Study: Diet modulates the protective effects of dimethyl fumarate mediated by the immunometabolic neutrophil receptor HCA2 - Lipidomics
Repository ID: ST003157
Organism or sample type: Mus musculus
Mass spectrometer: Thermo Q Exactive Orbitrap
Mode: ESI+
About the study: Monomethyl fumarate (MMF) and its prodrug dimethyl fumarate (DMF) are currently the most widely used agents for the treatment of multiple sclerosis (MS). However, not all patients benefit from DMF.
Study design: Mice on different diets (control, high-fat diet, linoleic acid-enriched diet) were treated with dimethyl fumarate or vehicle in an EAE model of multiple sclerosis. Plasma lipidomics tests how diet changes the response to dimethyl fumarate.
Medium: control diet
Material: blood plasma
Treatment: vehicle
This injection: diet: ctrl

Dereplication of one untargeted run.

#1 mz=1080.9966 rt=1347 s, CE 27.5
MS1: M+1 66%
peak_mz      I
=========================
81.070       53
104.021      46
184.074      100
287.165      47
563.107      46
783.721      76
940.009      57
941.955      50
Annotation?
No annotation.

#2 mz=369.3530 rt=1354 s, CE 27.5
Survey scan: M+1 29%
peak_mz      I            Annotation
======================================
81.070       12           C6H9+
83.086       6            C6H11+
91.952       8
95.086       16           C7H11+
97.101       7            C7H13+
109.102      18           C8H13+
121.102      7            C9H13+
123.117      9            C9H15+
133.102      10           C10H13+
135.117      18           C10H15+
147.117      36           C11H15+
149.133      11           C11H17+
161.133      27           C12H17+
175.149      10           C13H19+
189.164      10           C14H21+
203.180      6            C15H23+
215.181      10           C16H23+
229.195      6            C17H25+
243.211      8            C18H27+
257.227      5            C19H29+
259.243      7            C19H31+
369.352      100          precursor
Best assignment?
The ion is C27H45+.

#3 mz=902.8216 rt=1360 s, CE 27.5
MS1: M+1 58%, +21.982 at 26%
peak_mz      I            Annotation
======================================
69.915       12
81.070       19           C6H9+
83.086       21           C6H11+
91.953       56
95.086       22           C7H11+
97.102       11           C7H13+
109.103      14           C8H13+
128.904      12
603.538      100          C39H71O4+
Identity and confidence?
Level 3: TG 54:3 | C57H104O6 | [M+NH4]+.

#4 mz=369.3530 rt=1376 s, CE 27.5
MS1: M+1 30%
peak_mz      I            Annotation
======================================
69.070       8            C5H9+
71.086       7            C5H11+
81.070       12           C6H9+
83.086       8            C6H11+
91.952       7
95.086       15           C7H11+
107.086      8            C8H11+
109.102      16           C8H13+
119.086      8            C9H11+
121.101      10           C9H13+
123.117      10           C9H15+
133.102      9            C10H13+
135.118      16           C10H15+
147.117      33           C11H15+
149.133      15           C11H17+
161.133      26           C12H17+
175.148      12           C13H19+
215.180      10           C16H23+
243.211      8            C18H27+
257.227      7            C19H29+
259.243      10           C19H31+
369.352      100          precursor
Identity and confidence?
The ion is C27H45+.

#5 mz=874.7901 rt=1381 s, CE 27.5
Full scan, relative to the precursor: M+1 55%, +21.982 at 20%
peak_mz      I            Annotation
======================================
67.055       27           C5H7+
69.070       29           C5H9+
71.086       20           C5H11+
81.070       40           C6H9+
83.086       29           C6H11+
91.950       50
91.956       22
95.086       62           C7H11+
97.102       28           C7H13+
109.102      22           C8H13+
115.958      15
121.102      17           C9H13+
133.136      13
135.117      15           C10H15+
137.133      14           C10H17+
147.119      13
163.150      14           C12H19+
575.506      100          C37H67O4+
577.519      71           C37H69O4+
581.790      15
601.524      71           C39H69O4+
731.184      14
What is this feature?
Lipid: TG 52:3 (C55H100O6, [M+NH4]+).

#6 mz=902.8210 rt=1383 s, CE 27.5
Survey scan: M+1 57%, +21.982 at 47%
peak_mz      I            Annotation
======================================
67.055       24           C5H7+
75.967       21
81.070       31           C6H9+
91.949       59
91.955       38
95.087       31           C7H11+
118.981      17
173.825      17
265.255      25           C18H33O+
327.012      17
330.206      18           C20H28NO3+
603.536      100          C39H71O4+
616.711      23
Annotation?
[M+NH4]+ of TG 54:3, C57H104O6 (rule-based lipid annotation).

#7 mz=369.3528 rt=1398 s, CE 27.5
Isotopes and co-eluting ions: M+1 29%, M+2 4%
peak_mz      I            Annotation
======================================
71.086       9            C5H11+
81.070       10           C6H9+
91.954       15
95.086       18           C7H11+
97.102       7            C7H13+
109.102      15           C8H13+
121.102      7            C9H13+
123.117      9            C9H15+
133.102      6            C10H13+
135.117      21           C10H15+
147.117      35           C11H15+
149.133      10           C11H17+
161.133      29           C12H17+
163.149      7            C12H19+
175.148      14           C13H19+
203.180      8            C15H23+
215.180      8            C16H23+
243.211      9            C18H27+
257.228      7            C19H29+
259.244      6            C19H31+
287.274      9            C21H35+
369.353      100          precursor
Best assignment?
The ion is C27H45+.

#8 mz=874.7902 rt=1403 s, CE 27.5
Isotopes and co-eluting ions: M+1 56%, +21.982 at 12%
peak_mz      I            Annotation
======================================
67.055       25           C5H7+
69.070       24           C5H9+
71.086       13           C5H11+
81.070       56           C6H9+
83.086       27           C6H11+
85.101       22           C6H13+
91.949       28
95.086       69           C7H11+
97.101       31           C7H13+
109.102      47           C8H13+
121.102      16           C9H13+
123.117      24           C9H15+
135.117      14           C10H15+
239.238      14           C16H31O+
263.237      19           C18H31O+
265.254      31           C18H33O+
273.059      10
295.956      11
313.270      12
575.506      100          C37H67O4+
577.517      81           C37H69O4+
601.519      71           C39H69O4+
What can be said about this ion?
Level 3: TG 52:3 | C55H100O6 | [M+NH4]+. Sum composition; the individual chains are not resolved.

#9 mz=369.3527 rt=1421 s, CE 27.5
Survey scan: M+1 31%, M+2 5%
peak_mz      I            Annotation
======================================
81.070       12           C6H9+
91.949       14
93.070       8            C7H9+
95.086       11           C7H11+
97.102       9            C7H13+
107.085      6            C8H11+
109.102      20           C8H13+
121.102      9            C9H13+
123.117      7            C9H15+
133.102      6            C10H13+
135.118      17           C10H15+
147.117      33           C11H15+
149.133      15           C11H17+
161.133      31           C12H17+
175.149      8            C13H19+
189.165      8            C14H21+
201.165      6            C15H21+
203.179      6            C15H23+
215.180      9            C16H23+
243.211      12           C18H27+
287.274      6            C21H35+
369.353      100          precursor
Identity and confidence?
The ion is C27H45+. Likely class: Steroids and steroid derivatives.

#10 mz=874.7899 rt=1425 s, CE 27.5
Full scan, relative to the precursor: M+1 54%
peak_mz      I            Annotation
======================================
67.055       16           C5H7+
69.070       21           C5H9+
71.086       20           C5H11+
81.070       58           C6H9+
83.086       26           C6H11+
85.101       22           C6H13+
91.952       75
95.086       61           C7H11+
97.102       21           C7H13+
109.102      39           C8H13+
109.901      17
111.117      16           C8H15+
121.102      22           C9H13+
123.117      28           C9H15+
135.117      38           C10H15+
149.133      16           C11H17+
150.031      17
165.163      16
575.507      89           C37H67O4+
577.520      69           C37H69O4+
601.518      100          C39H69O4+
613.092      19
What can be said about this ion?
[M+NH4]+ of TG 52:3, C55H100O6 (rule-based lipid annotation). Sum composition; the individual chains are not resolved.

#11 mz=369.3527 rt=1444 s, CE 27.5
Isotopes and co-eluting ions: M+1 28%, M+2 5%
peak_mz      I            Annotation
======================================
69.070       7            C5H9+
81.070       14           C6H9+
83.086       7            C6H11+
91.952       10
95.086       17           C7H11+
97.102       7            C7H13+
109.102      14           C8H13+
121.102      7            C9H13+
123.117      11           C9H15+
133.102      8            C10H13+
135.117      17           C10H15+
147.117      32           C11H15+
149.133      9            C11H17+
161.133      22           C12H17+
163.149      8            C12H19+
175.149      11           C13H19+
189.165      10           C14H21+
203.180      11           C15H23+
215.180      7            C16H23+
243.211      12           C18H27+
259.244      9            C19H31+
369.352      100          precursor
Annotation?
The ion is C27H45+. Likely class: Steroids and steroid derivatives.

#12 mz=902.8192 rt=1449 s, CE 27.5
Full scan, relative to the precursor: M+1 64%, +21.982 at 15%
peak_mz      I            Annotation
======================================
77.967       15
81.070       26           C6H9+
90.977       18
91.950       71
95.086       18           C7H11+
121.102      23           C9H13+
135.117      20           C10H15+
265.253      28           C18H33O+
316.248      18           C17H34NO4+
554.165      17
603.533      100          C39H71O4+
Which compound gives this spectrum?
Level 3: TG 54:3 | C57H104O6 | [M+NH4]+.

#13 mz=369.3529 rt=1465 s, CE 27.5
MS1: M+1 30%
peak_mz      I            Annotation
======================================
81.070       15           C6H9+
83.086       9            C6H11+
91.952       11
95.086       15           C7H11+
97.102       8            C7H13+
109.102      15           C8H13+
111.117      9            C8H15+
121.102      8            C9H13+
133.101      7            C10H13+
135.118      21           C10H15+
147.117      33           C11H15+
149.133      17           C11H17+
161.133      26           C12H17+
175.148      15           C13H19+
187.149      8            C14H19+
189.164      9            C14H21+
215.181      9            C16H23+
217.196      7            C16H25+
229.196      10           C17H25+
243.212      10           C18H27+
259.243      9            C19H31+
369.352      100          precursor
Best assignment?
The ion is C27H45+.

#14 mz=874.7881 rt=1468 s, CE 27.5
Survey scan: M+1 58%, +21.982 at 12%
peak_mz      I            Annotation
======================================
67.054       33           C5H7+
71.086       36           C5H11+
72.000       28
81.070       37           C6H9+
83.085       32           C6H11+
91.951       58
95.086       32           C7H11+
109.102      38           C8H13+
208.100      36
357.750      31
575.505      93           C37H67O4+
577.518      94           C37H69O4+
601.518      100          C39H69O4+
What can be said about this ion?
[M+NH4]+ of TG 52:3, C55H100O6 (rule-based lipid annotation). Only the total of carbons and double bonds is known.

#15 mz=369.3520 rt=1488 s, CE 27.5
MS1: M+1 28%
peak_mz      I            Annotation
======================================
69.070       8            C5H9+
81.071       21           C6H9+
83.086       6            C6H11+
91.950       10
95.086       16           C7H11+
109.102      12           C8H13+
111.117      9            C8H15+
135.118      23           C10H15+
137.133      6            C10H17+
147.118      33           C11H15+
149.133      11           C11H17+
161.133      27           C12H17+
162.962      6
163.149      9            C12H19+
175.149      13           C13H19+
184.233      5
187.147      6            C14H19+
201.165      6            C15H21+
215.180      12           C16H23+
219.211      7            C16H27+
243.211      11           C18H27+
369.353      100          precursor
What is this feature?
The ion is C27H45+.

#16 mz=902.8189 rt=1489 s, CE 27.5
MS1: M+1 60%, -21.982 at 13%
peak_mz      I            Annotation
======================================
67.055       24           C5H7+
69.070       27           C5H9+
91.954       74
95.086       33           C7H11+
204.821      26
284.906      27
603.538      100          C39H71O4+
Best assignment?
triacylglycerol; TG 54:3; C57H104O6; [M+NH4]+.

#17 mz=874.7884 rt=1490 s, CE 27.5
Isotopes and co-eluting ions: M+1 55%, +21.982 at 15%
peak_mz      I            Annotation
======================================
81.070       49           C6H9+
85.101       22           C6H13+
91.950       100
95.086       40           C7H11+
98.978       25
575.501      61           C37H67O4+
577.520      48           C37H69O4+
601.519      71           C39H69O4+
Best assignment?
Lipid: TG 52:3 (C55H100O6, [M+NH4]+).

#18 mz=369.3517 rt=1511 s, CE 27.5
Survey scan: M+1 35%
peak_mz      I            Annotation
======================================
57.070       6            C4H9+
71.086       6            C5H11+
81.070       7            C6H9+
91.953       10
95.086       19           C7H11+
97.102       5            C7H13+
107.086      7            C8H11+
109.102      12           C8H13+
123.117      8            C9H15+
133.102      7            C10H13+
135.117      12           C10H15+
147.117      31           C11H15+
149.133      10           C11H17+
159.117      7            C12H15+
161.133      27           C12H17+
163.148      8            C12H19+
175.148      11           C13H19+
215.181      9            C16H23+
243.212      10           C18H27+
259.211      5
259.243      6            C19H31+
369.353      100          precursor
Identity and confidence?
The ion is C27H45+. Likely class: Steroids and steroid derivatives.

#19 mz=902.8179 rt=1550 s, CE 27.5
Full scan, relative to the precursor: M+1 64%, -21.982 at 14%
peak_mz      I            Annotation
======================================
81.070       25           C6H9+
91.952       100
95.086       25           C7H11+
124.025      18           C2H6NO5+
240.964      22
265.255      25           C18H33O+
603.532      69           C39H71O4+
What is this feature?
Level 3: TG 54:3 | C57H104O6 | [M+NH4]+. Sum composition; the individual chains are not resolved.

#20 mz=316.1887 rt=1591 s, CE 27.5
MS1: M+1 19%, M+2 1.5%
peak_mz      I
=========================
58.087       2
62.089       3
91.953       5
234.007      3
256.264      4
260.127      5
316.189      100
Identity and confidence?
No confident match or formula.

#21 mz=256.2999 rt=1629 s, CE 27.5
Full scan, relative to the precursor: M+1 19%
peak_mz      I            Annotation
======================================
60.081       1            C3H10N+
91.952       1
256.301      100          precursor
Annotation?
[M]+ of C17H38N: Trimethyltetradecylammonium, CCCCCCCCCCCCCC[N+](C)(C)C, or an isomer much like it.
Candidates for C17H38N [M]+, with the chance of each: Trimethyltetradecylammonium, CCCCCCCCCCCCCC[N+](C)(C)C (0.92) | not listed (0.08)

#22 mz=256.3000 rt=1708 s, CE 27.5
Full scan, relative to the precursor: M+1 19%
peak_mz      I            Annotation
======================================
60.081       1            C3H10N+
64.074       1
199.932      1
256.301      100          precursor
What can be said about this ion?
The ion is C17H38N+.

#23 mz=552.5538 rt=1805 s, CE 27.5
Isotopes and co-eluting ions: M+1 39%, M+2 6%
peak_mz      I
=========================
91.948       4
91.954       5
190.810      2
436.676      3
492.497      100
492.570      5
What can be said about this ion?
Unassigned.

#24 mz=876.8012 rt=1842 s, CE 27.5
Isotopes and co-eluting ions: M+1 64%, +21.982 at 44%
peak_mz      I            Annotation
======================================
91.953       100
146.838      26
514.969      24
544.349      26
564.377      26
577.520      50           C37H69O4+
603.535      33           C39H71O4+
698.215      27
Best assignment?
triacylglycerol; TG 52:2; C55H102O6; [M+NH4]+.

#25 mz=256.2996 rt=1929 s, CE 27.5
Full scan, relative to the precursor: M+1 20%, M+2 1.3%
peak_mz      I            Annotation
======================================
57.070       1            C4H9+
60.081       2            C3H10N+
83.905       1
91.952       1
166.992      1
256.301      100          precursor
Identity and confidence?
The ion is C17H38N+. Likely class: Organonitrogen compounds.
Candidates for C17H38N [M]+, with the chance of each: Trimethyltetradecylammonium, CCCCCCCCCCCCCC[N+](C)(C)C (0.41) | not listed (0.59)
